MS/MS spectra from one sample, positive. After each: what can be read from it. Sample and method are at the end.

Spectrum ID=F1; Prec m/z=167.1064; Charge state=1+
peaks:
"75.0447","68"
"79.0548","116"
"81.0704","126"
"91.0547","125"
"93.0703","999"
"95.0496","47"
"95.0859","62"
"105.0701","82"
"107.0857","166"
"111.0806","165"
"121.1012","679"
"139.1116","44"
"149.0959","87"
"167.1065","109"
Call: C10H15O2+; most likely C10H14O2 as [M+H]+. No structure assigned. CE 27.5.
Chance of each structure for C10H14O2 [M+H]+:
  0.08 Nepetalactone, CC1=COC(=O)C2C(C)CCC12
  0.08 3-propan-2-ylidene-5-prop-1-en-2-yloxolan-2-one, C=C(C)C1CC(=C(C)C)C(=O)O1
  0.04 Mintlactone, CC1=C2CCC(C)CC2OC1=O
  0.04 2,4-dimethyl-3-(2-methylprop-1-enyl)-2H-furan-5-one, CC(C)=CC1=C(C)C(=O)OC1C
  0.76 other
Peak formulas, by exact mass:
  75.0447 C3H7O2+ loss of C7H8
  79.0548 C6H7+ loss of C4H8O2
  81.0704 C6H9+ loss of C4H6O2
  91.0547 C7H7+ loss of C3H8O2
  93.0703 C7H9+ loss of C3H6O2
  95.0496 C6H7O+ loss of C4H8O
  95.0859 C7H11+ loss of C3H4O2
  105.0701 C8H9+ loss of C2H6O2
  107.0857 C8H11+ loss of C2H4O2
  111.0806 C7H11O+ loss of C3H4O
  121.1012 C9H13+ loss of CH2O2
  139.1116 C9H15O+ loss of CO
  149.0959 C10H13O+ loss of H2O
  167.1065 precursor

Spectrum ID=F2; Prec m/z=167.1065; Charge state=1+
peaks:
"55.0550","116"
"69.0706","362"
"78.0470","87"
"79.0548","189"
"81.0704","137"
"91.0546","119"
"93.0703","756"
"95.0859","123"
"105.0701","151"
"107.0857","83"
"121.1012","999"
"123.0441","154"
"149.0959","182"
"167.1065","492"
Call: C10H15O2+; most likely C10H14O2 as [M+H]+. No structure assigned. CE 27.5.
Chance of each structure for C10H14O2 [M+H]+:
  0.08 Nepetalactone, CC1=COC(=O)C2C(C)CCC12
  0.08 3-propan-2-ylidene-5-prop-1-en-2-yloxolan-2-one, C=C(C)C1CC(=C(C)C)C(=O)O1
  0.04 Mintlactone, CC1=C2CCC(C)CC2OC1=O
  0.04 2,4-dimethyl-3-(2-methylprop-1-enyl)-2H-furan-5-one, CC(C)=CC1=C(C)C(=O)OC1C
  0.76 other
Peak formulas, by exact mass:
  55.0550 C4H7+ loss of C6H8O2
  69.0706 C5H9+ loss of C5H6O2
  79.0548 C6H7+ loss of C4H8O2
  81.0704 C6H9+ loss of C4H6O2
  91.0546 C7H7+ loss of C3H8O2
  93.0703 C7H9+ loss of C3H6O2
  95.0859 C7H11+ loss of C3H4O2
  105.0701 C8H9+ loss of C2H6O2
  107.0857 C8H11+ loss of C2H4O2
  121.1012 C9H13+ loss of CH2O2
  123.0441 C7H7O2+ loss of C3H8
  149.0959 C10H13O+ loss of H2O
  167.1065 precursor

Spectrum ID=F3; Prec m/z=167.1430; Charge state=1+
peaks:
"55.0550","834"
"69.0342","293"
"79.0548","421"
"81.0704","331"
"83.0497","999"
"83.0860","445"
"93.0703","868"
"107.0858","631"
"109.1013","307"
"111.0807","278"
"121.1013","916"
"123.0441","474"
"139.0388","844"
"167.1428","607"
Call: C11H19O+; most likely C11H18O as [M+H]+. No structure assigned. CE 27.5.
Peak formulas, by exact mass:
  55.0550 C4H7+ loss of C7H12O
  69.0342 C4H5O+ loss of C7H14
  79.0548 C6H7+ loss of C5H12O
  81.0704 C6H9+ loss of C5H10O
  83.0497 C5H7O+ loss of C6H12
  83.0860 C6H11+ loss of C5H8O
  93.0703 C7H9+ loss of C4H10O
  107.0858 C8H11+ loss of C3H8O
  109.1013 C8H13+ loss of C3H6O
  111.0807 C7H11O+ loss of C4H8
  121.1013 C9H13+ loss of C2H6O
  167.1428 precursor

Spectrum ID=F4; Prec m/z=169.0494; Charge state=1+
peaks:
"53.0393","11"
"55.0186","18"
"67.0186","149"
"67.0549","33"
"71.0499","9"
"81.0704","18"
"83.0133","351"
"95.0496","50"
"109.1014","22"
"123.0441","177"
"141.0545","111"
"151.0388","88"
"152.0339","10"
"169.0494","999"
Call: The ion is C8H9O4+. CE 27.5.
Peak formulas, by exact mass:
  55.0186 C3H3O+ loss of C5H6O3
  67.0186 C4H3O+ loss of C4H6O3
  67.0549 C5H7+ loss of C3H2O4
  81.0704 C6H9+ loss of C2O4
  83.0133 C4H3O2+ loss of C4H6O2
  95.0496 C6H7O+ loss of C2H2O3
  123.0441 C7H7O2+ loss of CH2O2
  141.0545 C7H9O3+ loss of CO
  151.0388 C8H7O3+ loss of H2O
  169.0494 precursor

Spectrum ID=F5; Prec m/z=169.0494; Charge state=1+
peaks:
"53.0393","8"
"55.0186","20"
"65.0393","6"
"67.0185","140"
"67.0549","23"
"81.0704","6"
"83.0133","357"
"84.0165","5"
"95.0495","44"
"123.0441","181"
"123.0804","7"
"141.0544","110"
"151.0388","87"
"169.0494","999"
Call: The ion is C8H9O4+. CE 27.5.
Peak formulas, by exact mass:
  55.0186 C3H3O+ loss of C5H6O3
  67.0185 C4H3O+ loss of C4H6O3
  67.0549 C5H7+ loss of C3H2O4
  83.0133 C4H3O2+ loss of C4H6O2
  95.0495 C6H7O+ loss of C2H2O3
  123.0441 C7H7O2+ loss of CH2O2
  141.0544 C7H9O3+ loss of CO
  151.0388 C8H7O3+ loss of H2O
  169.0494 precursor

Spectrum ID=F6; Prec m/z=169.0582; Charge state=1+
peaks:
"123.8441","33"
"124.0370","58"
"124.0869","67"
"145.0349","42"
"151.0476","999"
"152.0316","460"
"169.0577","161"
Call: [M+Na]+ of C5H10N2O3: Glutamine, NC(=O)CCC(N)C(=O)O. Likely class: Carboxylic acids and derivatives. CE 27.5.
Chance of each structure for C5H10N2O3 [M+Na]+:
  0.94 Glutamine, NC(=O)CCC(N)C(=O)O
  0.06 other
Peak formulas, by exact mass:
  124.0370 C4H7NNaO2+ loss of CH3NO
  151.0476 C5H8N2NaO2+ loss of H2O
  152.0316 C5H7NNaO3+ loss of NH3
  169.0577 precursor

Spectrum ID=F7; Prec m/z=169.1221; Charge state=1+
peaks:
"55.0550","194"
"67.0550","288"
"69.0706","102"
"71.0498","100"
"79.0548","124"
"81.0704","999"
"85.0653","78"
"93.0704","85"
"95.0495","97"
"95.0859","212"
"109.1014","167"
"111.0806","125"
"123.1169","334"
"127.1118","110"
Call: The ion is C10H17O2+. CE 27.5.
Peak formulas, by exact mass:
  55.0550 C4H7+ loss of C6H10O2
  67.0550 C5H7+ loss of C5H10O2
  69.0706 C5H9+ loss of C5H8O2
  71.0498 C4H7O+ loss of C6H10O
  79.0548 C6H7+ loss of C4H10O2
  81.0704 C6H9+ loss of C4H8O2
  85.0653 C5H9O+ loss of C5H8O
  93.0704 C7H9+ loss of C3H8O2
  95.0495 C6H7O+ loss of C4H10O
  95.0859 C7H11+ loss of C3H6O2
  109.1014 C8H13+ loss of C2H4O2
  111.0806 C7H11O+ loss of C3H6O
  123.1169 C9H15+ loss of CH2O2
  127.1118 C8H15O+ loss of C2H2O

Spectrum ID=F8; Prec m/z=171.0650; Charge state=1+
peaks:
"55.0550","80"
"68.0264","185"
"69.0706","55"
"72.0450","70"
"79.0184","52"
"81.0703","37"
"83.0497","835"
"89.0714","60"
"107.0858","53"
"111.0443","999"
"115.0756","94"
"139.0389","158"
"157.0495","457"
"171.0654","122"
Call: C8H11O4+; most likely C8H10O4 as [M+H]+. No structure assigned. CE 27.5.
Peak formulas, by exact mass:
  55.0550 C4H7+ loss of C4H4O4
  69.0706 C5H9+ loss of C3H2O4
  79.0184 C5H3O+ loss of C3H8O3
  83.0497 C5H7O+ loss of C3H4O3
  111.0443 C6H7O2+ loss of C2H4O2
  115.0756 C6H11O2+ loss of C2O2
  139.0389 C7H7O3+ loss of CH4O
  157.0495 C7H9O4+ loss of CH2
  171.0654 precursor

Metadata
Species named by the depositors: Hypericum longistylum
Mass spectrometer: Q Exactive
Dataset: Reference metabolome of Hypericum longistylum, several tissues, redundant spectra removed
